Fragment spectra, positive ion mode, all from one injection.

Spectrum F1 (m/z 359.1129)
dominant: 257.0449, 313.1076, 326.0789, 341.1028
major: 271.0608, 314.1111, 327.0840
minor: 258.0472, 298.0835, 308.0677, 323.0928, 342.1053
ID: C19H19O7+; most likely C19H18O7 as [M+H]+. No structure assigned. (p = 0.99). Retention 4.7 min.
Assigned peaks: m/z 257.0449 C14H9O5+; m/z 271.0608 C15H11O5+; m/z 313.1076 C18H17O5+; m/z 323.0928 C19H15O5+; m/z 341.1028 C19H17O6+

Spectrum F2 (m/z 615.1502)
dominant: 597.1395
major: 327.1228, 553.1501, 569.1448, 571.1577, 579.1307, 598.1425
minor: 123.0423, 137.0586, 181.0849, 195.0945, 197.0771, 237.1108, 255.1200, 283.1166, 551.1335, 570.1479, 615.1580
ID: Composition C33H27O12+; not identified further. (p = 0.98). Retention 5.3 min.
Assigned peaks: m/z 181.0849 C10H13O3+; m/z 327.1228 C19H19O5+; m/z 551.1335 C32H23O9+; m/z 553.1501 C32H25O9+; m/z 569.1448 C32H25O10+; m/z 571.1577 C32H27O10+; m/z 579.1307 C33H23O10+; m/z 597.1395 C33H25O11+

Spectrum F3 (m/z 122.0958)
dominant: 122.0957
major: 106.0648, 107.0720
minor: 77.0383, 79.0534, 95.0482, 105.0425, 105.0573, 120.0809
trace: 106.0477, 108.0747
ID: C8H12N+; most likely C8H11N as [M+H]+. No structure assigned. Class: Pyridines and derivatives. (p = 0.99). Retention 6.9 min.
Assigned peaks: m/z 77.0383 C6H5+; m/z 79.0534 C6H7+; m/z 106.0648 C7H8N+; m/z 122.0957 precursor
Structure candidates for C8H11N [M+H]+, most likely first: 2,4,6-Trimethylpyridine, Cc1cc(C)nc(C)c1 (0.38); 2,3,6-trimethylpyridine, Cc1ccc(C)c(C)n1 (0.04); something else (0.58)

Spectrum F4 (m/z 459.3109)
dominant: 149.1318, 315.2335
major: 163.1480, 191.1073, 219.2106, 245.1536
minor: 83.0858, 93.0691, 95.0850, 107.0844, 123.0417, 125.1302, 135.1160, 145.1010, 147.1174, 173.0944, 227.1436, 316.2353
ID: C28H43O5+; most likely C28H42O5 as [M+H]+. No structure assigned. Class: Prenol lipids. (p = 0.94). Retention 6.0 min.
Assigned peaks: m/z 83.0858 C6H11+; m/z 93.0691 C7H9+; m/z 95.0850 C7H11+; m/z 107.0844 C8H11+; m/z 135.1160 C10H15+; m/z 145.1010 C11H13+; m/z 147.1174 C11H15+; m/z 149.1318 C11H17+; m/z 163.1480 C12H19+; m/z 173.0944 C12H13O+; m/z 191.1073 C12H15O2+; m/z 219.2106 C16H27+; m/z 227.1436 C16H19O+; m/z 245.1536 C16H21O2+; m/z 315.2335 C21H31O2+
Structure candidates for C28H42O5 [M+H]+, most likely first: Chaxine B, CC(C)C(C)C=CC(C)C1CCC2C(=CC(=O)OC3(C)CCC(O)CC3=O)C(=O)CCC21C (0.41); CC(C)C(C)C=CC(C)C1CCC2C(=CC(=O)OC3CCC(C)(O)C(=O)C3)C(=O)CCC21C (0.16); something else (0.43)

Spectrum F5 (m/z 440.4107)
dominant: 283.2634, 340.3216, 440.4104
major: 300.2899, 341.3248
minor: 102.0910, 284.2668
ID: C27H54NO3+; most likely C27H53NO3 as [M+H]+. No structure assigned. (p = 0.95). Retention 5.2 min.
Assigned peaks: m/z 102.0910 C5H12NO+; m/z 283.2634 C18H35O2+; m/z 300.2899 C18H38NO2+; m/z 340.3216 C21H42NO2+; m/z 440.4104 precursor
Structure candidates for C27H53NO3 [M+H]+, most likely first: CCCCCCCCCCCCCCCC(=O)OCCN1C(C)(C)CC(O)CC1(C)C (in silico) (0.20); something else (0.80)

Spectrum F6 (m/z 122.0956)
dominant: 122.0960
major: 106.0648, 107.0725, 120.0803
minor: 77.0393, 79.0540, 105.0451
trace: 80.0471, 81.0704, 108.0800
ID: C8H12N+; most likely C8H11N as [M+H]+. No structure assigned. (p = 0.89). Retention 6.9 min.
Assigned peaks: m/z 77.0393 C6H5+; m/z 79.0540 C6H7+; m/z 81.0704 C6H9+; m/z 106.0648 C7H8N+; m/z 108.0800 C7H10N+; m/z 122.0960 precursor
Structure candidates for C8H11N [M+H]+, most likely first: 2,4,6-Trimethylpyridine, Cc1cc(C)nc(C)c1 (0.21); 3,5-Xylidine, Cc1cc(C)cc(N)c1 (0.04); 2,3-Xylidine, Cc1cccc(N)c1C (0.03); 2,4-Dimethylaniline, Cc1ccc(N)c(C)c1 (0.03); something else (0.69)

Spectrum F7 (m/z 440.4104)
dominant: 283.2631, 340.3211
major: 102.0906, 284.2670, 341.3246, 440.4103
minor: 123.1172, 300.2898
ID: C27H54NO3+; most likely C27H53NO3 as [M+H]+. No structure assigned. Class: Fatty Acyls. (p = 0.97). Retention 5.2 min.
Assigned peaks: m/z 102.0906 C5H12NO+; m/z 123.1172 C9H15+; m/z 283.2631 C18H35O2+; m/z 300.2898 C18H38NO2+; m/z 340.3211 C21H42NO2+; m/z 440.4103 precursor
Structure candidates for C27H53NO3 [M+H]+, most likely first: CCCCCCCCCCCCCCCC(=O)OCCN1C(C)(C)CC(O)CC1(C)C (in silico) (0.21); something else (0.79)

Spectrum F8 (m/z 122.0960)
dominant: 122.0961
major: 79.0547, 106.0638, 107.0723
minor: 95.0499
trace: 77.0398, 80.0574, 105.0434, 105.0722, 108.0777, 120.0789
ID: C8H12N+; most likely C8H11N as [M+H]+. No structure assigned. Class: Pyridines and derivatives. (p = 1.00). Retention 6.9 min.
Assigned peaks: m/z 77.0398 C6H5+; m/z 79.0547 C6H7+; m/z 106.0638 C7H8N+; m/z 122.0961 precursor
Structure candidates for C8H11N [M+H]+, most likely first: 2,4,6-Trimethylpyridine, Cc1cc(C)nc(C)c1 (0.38); 2,3,6-trimethylpyridine, Cc1ccc(C)c(C)n1 (0.04); something else (0.58)

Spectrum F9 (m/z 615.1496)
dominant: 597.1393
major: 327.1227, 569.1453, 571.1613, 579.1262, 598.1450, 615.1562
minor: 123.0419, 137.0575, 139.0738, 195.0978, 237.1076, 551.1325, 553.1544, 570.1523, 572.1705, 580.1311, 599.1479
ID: Composition C33H27O12+; not identified further. (p = 0.98). Retention 5.3 min.
Assigned peaks: m/z 139.0738 C8H11O2+; m/z 327.1227 C19H19O5+; m/z 551.1325 C32H23O9+; m/z 569.1453 C32H25O10+; m/z 571.1613 C32H27O10+; m/z 579.1262 C33H23O10+; m/z 597.1393 C33H25O11+

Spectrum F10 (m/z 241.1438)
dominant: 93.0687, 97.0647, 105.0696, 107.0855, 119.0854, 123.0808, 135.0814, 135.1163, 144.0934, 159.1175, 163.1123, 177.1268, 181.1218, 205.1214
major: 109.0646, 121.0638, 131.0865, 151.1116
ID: C13H21O4+; most likely C13H20O4 as [M+H]+. No structure assigned. (p = 0.84). Retention 3.5 min.
Assigned peaks: m/z 93.0687 C7H9+; m/z 97.0647 C6H9O+; m/z 105.0696 C8H9+; m/z 107.0855 C8H11+; m/z 109.0646 C7H9O+; m/z 119.0854 C9H11+; m/z 121.0638 C8H9O+; m/z 131.0865 C10H11+; m/z 135.0814 C9H11O+; m/z 135.1163 C10H15+; m/z 151.1116 C10H15O+; m/z 159.1175 C12H15+; m/z 163.1123 C11H15O+; m/z 177.1268 C12H17O+; m/z 181.1218 C11H17O2+; m/z 205.1214 C13H17O2+

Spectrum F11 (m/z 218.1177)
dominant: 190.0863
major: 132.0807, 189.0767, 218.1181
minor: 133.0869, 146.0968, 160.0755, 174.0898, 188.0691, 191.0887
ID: Composition C13H16NO2+; not identified further. (p = 1.00). Retention 4.1 min.
Assigned peaks: m/z 132.0807 C9H10N+; m/z 146.0968 C10H12N+; m/z 160.0755 C10H10NO+; m/z 174.0898 C11H12NO+; m/z 188.0691 C11H10NO2+; m/z 190.0863 C11H12NO2+; m/z 218.1181 precursor

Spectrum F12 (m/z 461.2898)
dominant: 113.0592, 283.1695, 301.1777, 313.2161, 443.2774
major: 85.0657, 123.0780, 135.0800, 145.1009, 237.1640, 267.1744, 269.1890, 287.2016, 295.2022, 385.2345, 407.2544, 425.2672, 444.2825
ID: Composition C27H41O6+; not identified further. (p = 1.00). Retention 3.7 min.
Assigned peaks: m/z 85.0657 C5H9O+; m/z 113.0592 C6H9O2+; m/z 135.0800 C9H11O+; m/z 145.1009 C11H13+; m/z 237.1640 C18H21+; m/z 267.1744 C19H23O+; m/z 269.1890 C19H25O+; m/z 283.1695 C19H23O2+; m/z 287.2016 C19H27O2+; m/z 301.1777 C19H25O3+; m/z 313.2161 C21H29O2+; m/z 385.2345 C24H33O4+; m/z 407.2544 C27H35O3+; m/z 425.2672 C27H37O4+; m/z 443.2774 C27H39O5+

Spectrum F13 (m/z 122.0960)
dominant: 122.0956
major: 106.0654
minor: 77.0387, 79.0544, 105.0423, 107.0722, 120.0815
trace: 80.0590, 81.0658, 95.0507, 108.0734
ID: Composition C8H12N+; not identified further. (p = 0.92). Retention 8.1 min.
Assigned peaks: m/z 77.0387 C6H5+; m/z 79.0544 C6H7+; m/z 106.0654 C7H8N+; m/z 122.0956 precursor

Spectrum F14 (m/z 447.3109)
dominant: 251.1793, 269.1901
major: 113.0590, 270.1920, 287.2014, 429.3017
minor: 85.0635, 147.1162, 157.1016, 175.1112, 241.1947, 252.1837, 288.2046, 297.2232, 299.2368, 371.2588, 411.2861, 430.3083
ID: Composition C27H43O5+; not identified further. (p = 0.99). Retention 4.5 min.
Assigned peaks: m/z 85.0635 C5H9O+; m/z 113.0590 C6H9O2+; m/z 147.1162 C11H15+; m/z 157.1016 C12H13+; m/z 175.1112 C12H15O+; m/z 241.1947 C18H25+; m/z 269.1901 C19H25O+; m/z 287.2014 C19H27O2+; m/z 299.2368 C21H31O+; m/z 371.2588 C24H35O3+; m/z 411.2861 C27H39O3+; m/z 429.3017 C27H41O4+

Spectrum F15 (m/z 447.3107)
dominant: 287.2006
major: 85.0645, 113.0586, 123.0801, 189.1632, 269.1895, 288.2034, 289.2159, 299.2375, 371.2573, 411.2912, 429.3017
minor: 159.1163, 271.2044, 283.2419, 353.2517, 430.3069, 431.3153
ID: Composition C27H43O5+; not identified further. Class: Steroids and steroid derivatives. (p = 1.00). Retention 4.3 min.
Assigned peaks: m/z 85.0645 C5H9O+; m/z 113.0586 C6H9O2+; m/z 159.1163 C12H15+; m/z 189.1632 C14H21+; m/z 269.1895 C19H25O+; m/z 271.2044 C19H27O+; m/z 283.2419 C21H31+; m/z 287.2006 C19H27O2+; m/z 289.2159 C19H29O2+; m/z 299.2375 C21H31O+; m/z 371.2573 C24H35O3+; m/z 411.2912 C27H39O3+; m/z 429.3017 C27H41O4+

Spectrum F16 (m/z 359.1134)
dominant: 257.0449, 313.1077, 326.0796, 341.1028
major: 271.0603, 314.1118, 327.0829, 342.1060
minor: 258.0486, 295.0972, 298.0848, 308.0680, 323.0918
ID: C19H19O7+; most likely C19H18O7 as [M+H]+. No structure assigned. (p = 0.99). Retention 4.6 min.
Assigned peaks: m/z 257.0449 C14H9O5+; m/z 271.0603 C15H11O5+; m/z 295.0972 C18H15O4+; m/z 313.1077 C18H17O5+; m/z 323.0918 C19H15O5+; m/z 341.1028 C19H17O6+

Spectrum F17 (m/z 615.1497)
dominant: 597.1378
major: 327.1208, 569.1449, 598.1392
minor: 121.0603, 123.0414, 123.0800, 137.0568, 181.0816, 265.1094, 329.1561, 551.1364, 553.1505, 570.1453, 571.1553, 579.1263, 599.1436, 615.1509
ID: Composition C33H27O12+; not identified further. (p = 0.98). Retention 5.3 min.
Assigned peaks: m/z 327.1208 C19H19O5+; m/z 551.1364 C32H23O9+; m/z 553.1505 C32H25O9+; m/z 569.1449 C32H25O10+; m/z 571.1553 C32H27O10+; m/z 579.1263 C33H23O10+; m/z 597.1378 C33H25O11+; m/z 615.1509 precursor

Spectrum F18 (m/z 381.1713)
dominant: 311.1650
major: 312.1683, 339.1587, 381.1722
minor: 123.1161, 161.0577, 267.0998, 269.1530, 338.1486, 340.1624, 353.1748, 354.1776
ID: C23H25O5+; most likely C23H24O5 as [M+H]+. No structure assigned. (p = 0.92). Retention 5.4 min.
Assigned peaks: m/z 123.1161 C9H15+; m/z 267.0998 C17H15O3+; m/z 269.1530 C18H21O2+; m/z 311.1650 C20H23O3+; m/z 339.1587 C21H23O4+; m/z 353.1748 C22H25O4+; m/z 381.1722 precursor
Structure candidates for C23H24O5 [M+H]+, most likely first: rotiorin, CCC(C)C=C(C)C=CC1=CC2=CC3=C(C(C)=O)C(=O)OC3(C)C(=O)C2=CO1 (0.35); CCC(C)C=C(C)C=CC1=CC2=CC(=O)C3(C)OC(=O)C(C(C)=O)=C3C2=CO1 (0.20); something else (0.45)

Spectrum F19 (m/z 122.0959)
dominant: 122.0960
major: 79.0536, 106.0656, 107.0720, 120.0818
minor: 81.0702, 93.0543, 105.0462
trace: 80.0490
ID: C8H12N+; most likely C8H11N as [M+H]+. No structure assigned. Class: Pyridines and derivatives. (p = 0.98). Retention 6.7 min.
Assigned peaks: m/z 79.0536 C6H7+; m/z 80.0490 C5H6N+; m/z 81.0702 C6H9+; m/z 106.0656 C7H8N+; m/z 122.0960 precursor
Structure candidates for C8H11N [M+H]+, most likely first: 2,4,6-Trimethylpyridine, Cc1cc(C)nc(C)c1 (0.38); 2,3,6-trimethylpyridine, Cc1ccc(C)c(C)n1 (0.04); something else (0.58)

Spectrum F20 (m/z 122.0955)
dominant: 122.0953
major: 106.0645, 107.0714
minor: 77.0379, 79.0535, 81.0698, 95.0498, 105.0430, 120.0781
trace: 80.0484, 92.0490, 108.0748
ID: Composition C8H12N+; not identified further. (p = 0.92). Retention 7.6 min.
Assigned peaks: m/z 77.0379 C6H5+; m/z 79.0535 C6H7+; m/z 80.0484 C5H6N+; m/z 81.0698 C6H9+; m/z 92.0490 C6H6N+; m/z 106.0645 C7H8N+; m/z 122.0953 precursor

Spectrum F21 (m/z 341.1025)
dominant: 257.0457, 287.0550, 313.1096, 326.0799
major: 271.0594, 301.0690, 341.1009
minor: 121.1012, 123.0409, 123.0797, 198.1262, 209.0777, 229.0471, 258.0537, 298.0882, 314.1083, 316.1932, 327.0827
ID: Composition C19H17O6+; not identified further. (p = 1.00). Retention 4.7 min.
Assigned peaks: m/z 257.0457 C14H9O5+; m/z 271.0594 C15H11O5+; m/z 287.0550 C15H11O6+; m/z 301.0690 C16H13O6+; m/z 341.1009 precursor

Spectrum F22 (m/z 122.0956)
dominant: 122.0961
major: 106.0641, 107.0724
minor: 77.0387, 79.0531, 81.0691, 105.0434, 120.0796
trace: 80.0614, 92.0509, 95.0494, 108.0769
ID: C8H12N+; most likely C8H11N as [M+H]+. No structure assigned. (p = 0.89). Retention 7.5 min.
Assigned peaks: m/z 77.0387 C6H5+; m/z 79.0531 C6H7+; m/z 81.0691 C6H9+; m/z 106.0641 C7H8N+; m/z 122.0961 precursor
Structure candidates for C8H11N [M+H]+, most likely first: 2,4,6-Trimethylpyridine, Cc1cc(C)nc(C)c1 (0.21); 3,5-Xylidine, Cc1cc(C)cc(N)c1 (0.04); 2,3-Xylidine, Cc1cccc(N)c1C (0.03); 2,4-Dimethylaniline, Cc1ccc(N)c(C)c1 (0.03); something else (0.69)

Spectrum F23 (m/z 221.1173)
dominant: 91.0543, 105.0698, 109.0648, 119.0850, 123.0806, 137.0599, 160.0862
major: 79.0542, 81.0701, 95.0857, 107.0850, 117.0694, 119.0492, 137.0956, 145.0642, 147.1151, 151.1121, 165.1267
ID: Composition C13H17O3+; not identified further. (p = 1.00). Retention 3.5 min.
Assigned peaks: m/z 79.0542 C6H7+; m/z 81.0701 C6H9+; m/z 91.0543 C7H7+; m/z 95.0857 C7H11+; m/z 105.0698 C8H9+; m/z 107.0850 C8H11+; m/z 109.0648 C7H9O+; m/z 117.0694 C9H9+; m/z 119.0492 C8H7O+; m/z 119.0850 C9H11+; m/z 137.0956 C9H13O+; m/z 145.0642 C10H9O+; m/z 151.1121 C10H15O+; m/z 165.1267 C11H17O+

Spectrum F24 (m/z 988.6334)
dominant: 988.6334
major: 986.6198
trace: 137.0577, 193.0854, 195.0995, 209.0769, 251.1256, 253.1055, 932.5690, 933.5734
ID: Unknown. Retention 7.3 min.

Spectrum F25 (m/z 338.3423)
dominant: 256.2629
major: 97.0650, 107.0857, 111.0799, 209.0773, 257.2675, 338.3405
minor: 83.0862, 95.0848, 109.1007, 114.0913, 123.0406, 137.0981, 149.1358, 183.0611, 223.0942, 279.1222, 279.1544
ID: Composition C22H44NO+; not identified further. (p = 0.92). Retention 6.8 min.
Assigned peaks: m/z 83.0862 C6H11+; m/z 95.0848 C7H11+; m/z 97.0650 C6H9O+; m/z 107.0857 C8H11+; m/z 109.1007 C8H13+; m/z 111.0799 C7H11O+; m/z 114.0913 C6H12NO+; m/z 256.2629 C16H34NO+; m/z 338.3405 precursor

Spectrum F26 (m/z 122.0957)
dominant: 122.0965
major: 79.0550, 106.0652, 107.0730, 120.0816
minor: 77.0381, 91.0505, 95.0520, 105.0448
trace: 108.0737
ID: C8H12N+; most likely C8H11N as [M+H]+. No structure assigned. (p = 0.89). Retention 6.7 min.
Assigned peaks: m/z 77.0381 C6H5+; m/z 79.0550 C6H7+; m/z 106.0652 C7H8N+; m/z 122.0965 precursor
Structure candidates for C8H11N [M+H]+, most likely first: 2,4,6-Trimethylpyridine, Cc1cc(C)nc(C)c1 (0.21); 3,5-Xylidine, Cc1cc(C)cc(N)c1 (0.04); 2,3-Xylidine, Cc1cccc(N)c1C (0.03); 2,4-Dimethylaniline, Cc1ccc(N)c(C)c1 (0.03); something else (0.69)

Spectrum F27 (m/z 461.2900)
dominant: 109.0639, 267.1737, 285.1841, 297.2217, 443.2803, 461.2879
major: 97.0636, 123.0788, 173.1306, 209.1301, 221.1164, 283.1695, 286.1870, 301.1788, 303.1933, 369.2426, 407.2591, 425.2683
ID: Composition C27H41O6+; not identified further. (p = 0.91). Retention 3.6 min.
Assigned peaks: m/z 97.0636 C6H9O+; m/z 109.0639 C7H9O+; m/z 221.1164 C13H17O3+; m/z 267.1737 C19H23O+; m/z 283.1695 C19H23O2+; m/z 285.1841 C19H25O2+; m/z 297.2217 C21H29O+; m/z 301.1788 C19H25O3+; m/z 303.1933 C19H27O3+; m/z 369.2426 C24H33O3+; m/z 407.2591 C27H35O3+; m/z 425.2683 C27H37O4+; m/z 443.2803 C27H39O5+; m/z 461.2879 precursor
Structure candidates for C27H40O6 [M+H]+, most likely first: CC1COC2(OC3CC4C5CC(=O)C6CC(O)C(O)CC6(C)C5CCC4(C)C3C2C)C(=O)C1 (0.14); CC(=O)OCC(=O)C1(OCOC(C)C)CCC2C3CCC4=CC(=O)CCC4(C)C3CCC21C (0.04); something else (0.82)

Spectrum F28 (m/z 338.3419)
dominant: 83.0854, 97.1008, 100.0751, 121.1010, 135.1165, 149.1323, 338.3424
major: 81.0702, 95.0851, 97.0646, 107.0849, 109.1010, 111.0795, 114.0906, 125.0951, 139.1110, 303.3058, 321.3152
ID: Composition C22H44NO+; not identified further. Class: Fatty Acyls. (p = 1.00). Retention 6.8 min.
Assigned peaks: m/z 81.0702 C6H9+; m/z 83.0854 C6H11+; m/z 95.0851 C7H11+; m/z 97.0646 C6H9O+; m/z 97.1008 C7H13+; m/z 100.0751 C5H10NO+; m/z 107.0849 C8H11+; m/z 109.1010 C8H13+; m/z 111.0795 C7H11O+; m/z 114.0906 C6H12NO+; m/z 121.1010 C9H13+; m/z 125.0951 C8H13O+; m/z 135.1165 C10H15+; m/z 139.1110 C9H15O+; m/z 149.1323 C11H17+; m/z 303.3058 C22H39+; m/z 321.3152 C22H41O+; m/z 338.3424 precursor

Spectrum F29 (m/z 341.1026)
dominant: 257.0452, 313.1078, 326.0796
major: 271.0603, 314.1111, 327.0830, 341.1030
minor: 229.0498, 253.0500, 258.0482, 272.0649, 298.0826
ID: Composition C19H17O6+; not identified further. (p = 1.00). Retention 4.6 min.
Assigned peaks: m/z 229.0498 C13H9O4+; m/z 253.0500 C15H9O4+; m/z 257.0452 C14H9O5+; m/z 271.0603 C15H11O5+; m/z 313.1078 C18H17O5+; m/z 341.1030 precursor

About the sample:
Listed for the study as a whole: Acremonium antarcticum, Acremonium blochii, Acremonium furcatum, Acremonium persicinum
Acquired on: impact HD
Preparation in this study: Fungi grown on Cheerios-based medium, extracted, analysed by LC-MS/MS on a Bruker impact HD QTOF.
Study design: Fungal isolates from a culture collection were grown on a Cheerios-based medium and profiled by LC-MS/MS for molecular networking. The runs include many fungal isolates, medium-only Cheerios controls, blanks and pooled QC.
Medium: Cheerios-based medium
Method: LC-MS/MS, Bruker impact HD
Title: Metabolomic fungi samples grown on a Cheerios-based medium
Keywords: Metabolomic, fungi, Microbes, Cheerios
